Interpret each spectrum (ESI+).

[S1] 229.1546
[116.071,100] = C5H10NO2+
[229.154,64] = precursor
[70.065,51] = C4H8N+
[84.081,46] = C5H10N+
[212.128,44] = C11H18NO3+
[114.091,21] = C6H12NO+
[72.081,11] = C4H10N+
[211.108,11]
[183.113,9] = C9H15N2O2+
[84.045,8] = C4H6NO+
[212.091,8]
[100.076,7] = C5H10NO+
[96.081,5] = C6H10N+
[126.055,4] = C6H8NO2+
[82.065,4] = C5H8N+
[112.075,4] = C6H10NO+
[170.117,4] = C9H16NO2+
[86.097,4] = C5H12N+
[184.043,4]
Result: C11H21N2O3+; most likely C11H20N2O3 as [M+H]+. No structure assigned. Likely class: Carboxylic acids and derivatives. Observed at 27 s.
Structure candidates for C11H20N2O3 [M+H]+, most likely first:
0.19 1-(6-aminohexanoyl)pyrrolidine-2-carboxylic acid, NCCCCCC(=O)N1CCCC1C(=O)O (in silico)
0.81 something else

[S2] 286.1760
[70.065,100] = C4H8N+
[286.177,56] = precursor
[116.071,46] = C5H10NO2+
[173.092,41] = C7H13N2O3+
[84.081,40] = C5H10N+
[129.102,39] = C6H13N2O+
[142.086,25] = C7H12NO2+
[269.149,19] = C13H21N2O4+
[171.113,17] = C8H15N2O2+
[130.086,13] = C6H12NO2+
[154.086,13] = C8H12NO2+
[112.075,12] = C6H10NO+
[197.056,8]
[82.065,7] = C5H8N+
[241.155,7] = C12H21N2O3+
[72.081,7] = C4H10N+
[114.055,6] = C5H8NO2+
[187.108,6] = C8H15N2O3+
[122.060,6] = C7H8NO+
[98.060,6] = C5H8NO+
[101.060,6] = C5H9O2+
[84.044,6] = C4H6NO+
Result: C13H24N3O4+; most likely C13H23N3O4 as [M+H]+. No structure assigned. Likely class: Carboxylic acids and derivatives. Observed at 26 s.
Structure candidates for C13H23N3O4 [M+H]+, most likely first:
0.17 NCCCCCC(=O)NCC(=O)N1CCCC1C(=O)O
0.07 CC(=O)NC(CCCCN)C(=O)N1CCCC1C(=O)O (in silico)
0.76 something else

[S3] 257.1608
[198.112,100] = C10H16NO3+
[257.161,79] = precursor
[197.128,35] = C10H17N2O2+
[70.065,11] = C4H8N+
[116.071,10] = C5H10NO2+
[160.108,9] = C6H14N3O2+
[100.076,9] = C5H10NO+
[142.097,8] = C6H12N3O+
[239.102,7]
[149.071,6] = C8H9N2O+
[203.081,5]
[199.116,5]
[84.081,4] = C5H10N+
Result: C11H21N4O3+; most likely C11H20N4O3 as [M+H]+. No structure assigned. Likely class: Carboxylic acids and derivatives. Observed at 30 s.
Structure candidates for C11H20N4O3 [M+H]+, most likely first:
0.20 N=C(N)NCCCCC(=O)N1CCCC1C(=O)O (in silico)
0.80 something else

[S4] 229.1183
[116.071,100] = C5H10NO2+
[212.092,52] = C10H14NO4+
[70.065,44] = C4H8N+
[212.128,42]
[184.097,31] = C9H14NO3+
[114.091,20] = C6H12NO+
[183.076,10] = C8H11N2O3+
[86.097,9] = C5H12N+
[84.081,7] = C5H10N+
[114.055,6] = C5H8NO2+
[229.118,6] = precursor
[86.060,6] = C4H8NO+
[210.124,6]
[183.114,5] = C9H15N2O2+
[184.043,5]
[192.113,5]
[69.070,5] = C5H9+
Result: C10H17N2O4+; most likely C10H16N2O4 as [M+H]+. No structure assigned. Likely class: Carboxylic acids and derivatives. Observed at 32 s.
Structure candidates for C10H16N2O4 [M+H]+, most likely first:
0.33 CC(CC(N)=O)C(=O)N1CCCC1C(=O)O
0.03 NC(=O)CCCC(=O)N1CCCC1C(=O)O (in silico)
0.64 something else

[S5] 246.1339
[246.134,100] = precursor
[100.076,85] = C5H10NO+
[84.081,72] = C5H10N+
[70.065,68] = C4H8N+
[118.086,67] = C5H12NO2+
[200.128,55] = C10H18NO3+
[72.081,55] = C4H10N+
[186.078,50]
[101.060,45] = C5H9O2+
[86.060,33] = C4H8NO+
[130.086,32] = C6H12NO2+
[128.071,28] = C6H10NO2+
[86.096,27] = C5H12N+
[84.045,26] = C4H6NO+
[200.037,16]
[168.102,16] = C9H14NO2+
[228.160,16]
[116.070,15] = C5H10NO2+
[56.050,14] = C3H6N+
[97.028,14] = C5H5O2+
[114.055,12] = C5H8NO2+
[85.028,12] = C4H5O2+
Result: C11H20NO5+; most likely C11H19NO5 as [M+H]+. No structure assigned. Likely class: Carboxylic acids and derivatives. Observed at 27 s.

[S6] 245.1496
[245.149,100] = precursor
[100.076,45] = C5H10NO+
[101.060,20] = C5H9O2+
[84.081,18] = C5H10N+
[118.086,16] = C5H12NO2+
[70.065,14] = C4H8N+
[200.128,8] = C10H18NO3+
[130.086,6] = C6H12NO2+
[55.055,6] = C4H7+
[145.097,5] = C6H13N2O2+
[116.070,5] = C5H10NO2+
[128.107,3] = C7H14NO+
[86.096,3] = C5H12N+
[72.081,3] = C4H10N+
[83.049,3] = C5H7O+
[102.091,3] = C5H12NO+
[114.055,2] = C5H8NO2+
[140.106,2] = C8H14NO+
[168.102,2] = C9H14NO2+
[132.066,2] = C5H10NO3+
Result: The ion is C11H21N2O4+. Likely class: Carboxylic acids and derivatives. Observed at 28 s.

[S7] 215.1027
[70.065,100] = C4H8N+
[116.071,86] = C5H10NO2+
[198.112,85]
[198.076,76] = C9H12NO4+
[84.081,42] = C5H10N+
[72.081,37] = C4H10N+
[86.097,23] = C5H12N+
[126.091,19] = C7H12NO+
[112.112,12] = C7H14N+
[100.076,12] = C5H10NO+
[98.060,10] = C5H8NO+
[115.087,6] = C5H11N2O+
[98.096,6] = C6H12N+
[169.061,6] = C7H9N2O3+
[101.060,6] = C5H9O2+
[56.050,6] = C3H6N+
[128.071,6] = C6H10NO2+
[118.086,5] = C5H12NO2+
[87.044,5] = C4H7O2+
[172.097,5] = C8H14NO3+
[170.081,5] = C8H12NO3+
[152.071,5] = C8H10NO2+
Result: C9H15N2O4+; most likely C9H14N2O4 as [M+H]+. No structure assigned. Likely class: Carboxylic acids and derivatives. Observed at 29 s.
Structure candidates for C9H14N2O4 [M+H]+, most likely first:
0.16 NC(=O)CCC(=O)N1CCCC1C(=O)O (in silico)
0.84 something else

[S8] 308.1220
[308.121,100] = precursor
[237.085,59] = C9H14N2NaO4+
[84.081,26] = C5H10N+
[164.082,13] = C8H10N3O+
[70.065,11] = C4H8N+
[132.084,10]
[122.071,7] = C6H8N3+
[130.086,4] = C6H12NO2+
[263.103,4]
[144.048,3]
[87.044,3] = C4H7O2+
[237.062,3]
[110.072,2] = C5H8N3+
Result: C12H19N3NaO5+; most likely C12H19N3O5 as [M+Na]+. No structure assigned. Observed at 29 s.

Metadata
Organism: Mus musculus
Instrument: Q Exactive
Preparation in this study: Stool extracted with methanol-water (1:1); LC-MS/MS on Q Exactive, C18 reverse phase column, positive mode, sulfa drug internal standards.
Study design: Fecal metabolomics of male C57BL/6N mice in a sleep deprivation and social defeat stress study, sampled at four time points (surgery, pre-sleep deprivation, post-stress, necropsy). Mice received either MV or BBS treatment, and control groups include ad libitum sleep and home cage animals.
Sample metadata: sleep: ad libitum; strain: C57BL/6N; material: stool; extract: methanol-water (1:1); method: C18 reverse phase, positive mode, Q Exactive; latitude and longitude as deposited: 42.06 N, 87.67 W; time: post stress; treatment: MV
Project: ONR Primary - Stool
MassIVE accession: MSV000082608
